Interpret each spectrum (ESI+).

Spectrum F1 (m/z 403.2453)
(81.0307) 1.8 "C3H6NaO+"
(105.0699) 1.1 "C8H9+"
(119.0846) 1.4 "C9H11+"
(125.0564) 2.1 "C5H10NaO2+"
(133.1001) 1.0 "C10H13+"
(145.0993) 1.0
(153.0178) 1.0 "C7H5O4+"
(159.1170) 1.2 "C12H15+"
(161.1320) 4.4 "C12H17+"
(162.1350) 0.9
(201.1647) 1.3
(241.1564) 1.0 "C15H22NaO+"
(301.1776) 1.0
(333.1136) 0.9
(343.2248) 15.0
(344.2282) 3.6
(351.1216) 1.1
(403.2462) 100.0 "C22H36NaO5+ precursor"
Annotation: Ion C22H36NaO5+, likely [M+Na]+ of C22H36O5; structure open. Class: Prenol lipids. Estimated probability 0.99. Observed at 7.6 min.

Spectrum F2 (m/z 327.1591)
(155.0862) 4.5
(183.0806) 7.9 "C13H11O+"
(213.0511) 5.8
(217.0491) 9.5 "C12H9O4+"
(227.0702) 4.6 "C14H11O3+"
(239.0697) 24.2 "C15H11O3+ (loss of C5H12O)"
(240.0765) 5.2 "C15H12O3+•"
(241.0495) 16.3 "C14H9O4+ (loss of C6H14)"
(253.0879) 4.7
(254.0911) 5.4
(255.0649) 6.9 "C15H11O4+ (loss of C5H12)"
(271.0967) 31.8 "C16H15O4+ (loss of C4H8)"
(272.1014) 4.7
(285.1115) 21.3 "C17H17O4+ (loss of C3H6)"
(297.1121) 19.5 "C18H17O4+ (loss of C2H6)"
(298.1171) 5.5
(325.1251) 9.4
(327.1592) 100.0 "C20H23O4+ precursor"
Annotation: Ion C20H23O4+, likely [M+H]+ of C20H22O4; structure open. Estimated probability 0.97. Observed at 7.6 min.
Chance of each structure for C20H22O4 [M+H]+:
  Dentatin, C=CC(C)(C)c1c2c(c(OC)c3ccc(=O)oc13)C=CC(C)(C)O2: 29%
  C=CC(C)(C)c1c(OC)c2c(c3ccc(=O)oc13)OC(C)(C)C=C2: 17%
  other: 54%

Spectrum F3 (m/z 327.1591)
(133.0289) 5.4
(155.0853) 4.0 "C12H11+"
(157.0635) 4.2 "C11H9O+"
(178.0258) 5.3 "C9H6O4+•"
(183.0793) 4.6 "C13H11O+"
(193.0500) 20.5
(211.0763) 5.7
(217.0494) 5.8 "C12H9O4+"
(239.0686) 17.0 "C15H11O3+ (loss of C5H12O)"
(241.0516) 6.9
(255.0642) 5.8 "C15H11O4+ (loss of C5H12)"
(256.0658) 3.9
(271.0948) 26.0 "C16H15O4+ (loss of C4H8)"
(285.1100) 14.3 "C17H17O4+ (loss of C3H6)"
(297.1125) 15.1 "C18H17O4+ (loss of C2H6)"
(298.1132) 3.9
(325.1238) 6.0
(327.1576) 100.0 "C20H23O4+ precursor"
Annotation: Ion C20H23O4+, likely [M+H]+ of C20H22O4; structure open. Estimated probability 0.95. Observed at 7.6 min.
Chance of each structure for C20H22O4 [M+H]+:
  Dentatin, C=CC(C)(C)c1c2c(c(OC)c3ccc(=O)oc13)C=CC(C)(C)O2: 29%
  C=CC(C)(C)c1c(OC)c2c(c3ccc(=O)oc13)OC(C)(C)C=C2: 17%
  other: 54%

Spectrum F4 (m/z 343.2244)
(81.0306) 15.6 "C3H6NaO+"
(81.0701) 5.9 "C6H9+"
(91.0538) 3.7
(107.0850) 10.0 "C8H11+"
(121.1033) 2.6
(123.0412) 100.0 "C5H8NaO2+"
(124.0453) 6.3
(135.1180) 3.3
(141.0564) 2.6
(147.1136) 4.1
(163.1472) 6.7 "C12H19+"
(181.0852) 4.9 "C10H13O3+"
(203.1789) 6.0 "C15H23+"
(243.1731) 82.2 "C17H23O+"
(244.1751) 11.2
(261.1854) 5.4 "C17H25O2+ (loss of C3H7NaO)"
(341.2061) 2.8
(343.2246) 47.0 "C20H32NaO3+ precursor"
Annotation: Ion C20H32NaO3+, likely [M+Na]+ of C20H32O3; structure open. Class: Prenol lipids. Estimated probability 0.96. Observed at 7.7 min.

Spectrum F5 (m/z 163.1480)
(79.0540) 6.9 "C6H7+ (loss of C6H12)"
(81.0693) 37.4 "C6H9+ (loss of C6H10)"
(82.0732) 1.6
(83.0848) 2.4
(91.0540) 1.8
(93.0692) 5.8 "C7H9+ (loss of C5H10)"
(95.0847) 6.0 "C7H11+ (loss of C5H8)"
(105.0689) 0.9
(107.0852) 71.2 "C8H11+ (loss of C4H8)"
(108.0883) 3.4
(121.1012) 5.1 "C9H13+ (loss of C3H6)"
(135.1160) 4.0 "C10H15+ (loss of C2H4)"
(163.1483) 100.0 "C12H19+ precursor"
Annotation: Composition C12H19+; not identified further. Estimated probability 1.00. Observed at 7.8 min.

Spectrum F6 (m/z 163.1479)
(79.0536) 4.5 "C6H7+ (loss of C6H12)"
(81.0694) 30.7 "C6H9+ (loss of C6H10)"
(82.0727) 1.0
(83.0852) 1.8
(91.0537) 1.7
(93.0695) 4.4 "C7H9+ (loss of C5H10)"
(95.0852) 5.1 "C7H11+ (loss of C5H8)"
(107.0852) 62.2 "C8H11+ (loss of C4H8)"
(108.0886) 2.9
(121.1009) 4.7 "C9H13+ (loss of C3H6)"
(135.1163) 2.8 "C10H15+ (loss of C2H4)"
(163.1483) 100.0 "C12H19+ precursor"
Annotation: Composition C12H19+; not identified further. Estimated probability 1.00. Observed at 7.9 min.

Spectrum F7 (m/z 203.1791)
(81.0694) 10.6 "C6H9+"
(93.0688) 3.1 "C7H9+"
(95.0850) 18.4 "C7H11+"
(105.0691) 11.8 "C8H9+ (loss of C7H14)"
(107.0857) 7.3 "C8H11+ (loss of C7H12)"
(109.1005) 10.7 "C8H13+ (loss of C7H10)"
(119.0851) 27.9 "C9H11+ (loss of C6H12)"
(121.1009) 8.9 "C9H13+ (loss of C6H10)"
(123.1159) 4.2 "C9H15+ (loss of C6H8)"
(133.1008) 22.4 "C10H13+ (loss of C5H10)"
(135.1163) 4.6 "C10H15+ (loss of C5H8)"
(145.0994) 3.2
(147.1167) 36.2 "C11H15+ (loss of C4H8)"
(148.1211) 4.5
(161.1321) 13.7 "C12H17+ (loss of C3H6)"
(162.1356) 2.5
(175.1475) 6.1 "C13H19+ (loss of C2H4)"
(203.1795) 100.0 "C15H23+ precursor"
Annotation: Composition C15H23+; not identified further. Estimated probability 1.00. Observed at 7.9 min.

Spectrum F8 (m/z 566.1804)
(242.0445) 2.0 "C13H8NO4+"
(250.1588) 2.2 "C18H20N+"
(283.0462) 3.9 "C15H9NO5+•"
(284.0548) 13.3 "C15H10NO5+"
(296.0548) 3.7 "C16H10NO5+"
(298.0690) 3.6 "C16H12NO5+"
(308.0547) 2.8 "C17H10NO5+"
(310.0692) 2.4 "C17H12NO5+"
(310.1063) 8.1 "C18H16NO4+"
(311.1117) 2.3
(322.0677) 2.1
(322.1053) 3.8 "C19H16NO4+"
(323.0769) 3.6 "C18H13NO5+•"
(324.0859) 11.9 "C18H14NO5+"
(338.1020) 23.3 "C19H16NO5+"
(339.1089) 15.6 "C19H17NO5+•"
(340.1143) 6.0
(566.1808) 100.0 "C33H28NO8+ precursor"
Annotation: Ion C33H28NO8+, likely [M+H]+ of C33H27NO8; structure open. Class: Quinolines and derivatives. Estimated probability 0.98. Observed at 8.0 min.

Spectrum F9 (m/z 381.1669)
(161.1335) 1.5
(257.0807) 1.7
(311.1674) 1.4
(313.1437) 4.4 "C19H21O4+ (loss of C2H5NaO)"
(335.1250) 100.0 "C19H20NaO4+ (loss of C2H6O)"
(336.1292) 17.5
(337.1290) 1.8
(353.1386) 1.7
(381.1692) 12.1 "C21H26NaO5+ precursor"
Annotation: Ion C21H26NaO5+, likely [M+Na]+ of C21H26O5; structure open. Estimated probability 0.91. Observed at 8.0 min.

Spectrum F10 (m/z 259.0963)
(161.0588) 1.6 "C10H9O2+ (loss of C5H6O2)"
(173.0599) 2.0 "C11H9O2+ (loss of C4H6O2)"
(177.0538) 2.1 "C10H9O3+ (loss of C5H6O)"
(189.0558) 5.6
(199.0742) 2.0 "C13H11O2+ (loss of C2H4O2)"
(201.0537) 7.5 "C12H9O3+ (loss of C3H6O)"
(203.0330) 2.5 "C11H7O4+ (loss of C4H8)"
(205.0476) 7.1
(213.0537) 3.8 "C13H9O3+ (loss of C2H6O)"
(217.0488) 6.5 "C12H9O4+ (loss of C3H6)"
(217.0868) 2.4
(226.0603) 2.7
(227.0695) 11.7 "C14H11O3+ (loss of CH4O)"
(229.0489) 32.2 "C13H9O4+ (loss of C2H6)"
(230.0529) 4.0
(243.0639) 3.8 "C14H11O4+ (loss of CH4)"
(244.0726) 5.1 "C14H12O4+•"
(259.0965) 100.0 "C15H15O4+ precursor"
Annotation: Composition C15H15O4+; not identified further. Class: Coumarins and derivatives. Estimated probability 1.00. Observed at 8.5 min.

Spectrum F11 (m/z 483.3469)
(119.0853) 33.1 "C9H11+"
(123.1171) 25.9 "C9H15+"
(131.0839) 24.5
(133.1010) 22.3 "C10H13+"
(147.1157) 23.1 "C11H15+"
(161.0960) 54.6 "C11H13O+"
(175.1103) 23.7 "C12H15O+"
(187.1500) 25.0
(189.1648) 28.1
(201.1693) 23.5
(259.0993) 59.0
(353.2831) 25.4 "C25H37O+"
(363.2681) 97.3 "C26H35O+"
(364.2773) 41.5
(381.2792) 100.0 "C26H37O2+"
(382.2823) 25.6
(465.3370) 22.9 "C31H45O3+ (loss of H2O)"
(483.3448) 49.2 "C31H47O4+ precursor"
Annotation: Composition C31H47O4+; not identified further. Estimated probability 1.00. Observed at 8.7 min.

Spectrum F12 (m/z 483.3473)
(107.0847) 30.3 "C8H11+"
(121.0989) 39.3
(131.0852) 38.0 "C10H11+"
(135.1156) 27.5 "C10H15+"
(161.0948) 53.6 "C11H13O+"
(161.1304) 23.9
(163.1474) 23.5 "C12H19+"
(175.1117) 28.2 "C12H15O+"
(175.1452) 25.6
(201.1637) 68.9 "C15H21+"
(215.1807) 24.6
(243.1012) 33.4 "C15H15O3+"
(259.0983) 46.6
(363.2664) 100.0 "C26H35O+"
(364.2750) 32.4 "C26H36O+•"
(381.2803) 87.0
(465.3365) 23.9 "C31H45O3+ (loss of H2O)"
(483.3511) 41.6
Annotation: Composition C31H47O4+; not identified further. Estimated probability 0.99. Observed at 8.7 min.

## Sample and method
Sample origin: Citrus sinensis
Mass spectrometer: maXis 4G
Preparation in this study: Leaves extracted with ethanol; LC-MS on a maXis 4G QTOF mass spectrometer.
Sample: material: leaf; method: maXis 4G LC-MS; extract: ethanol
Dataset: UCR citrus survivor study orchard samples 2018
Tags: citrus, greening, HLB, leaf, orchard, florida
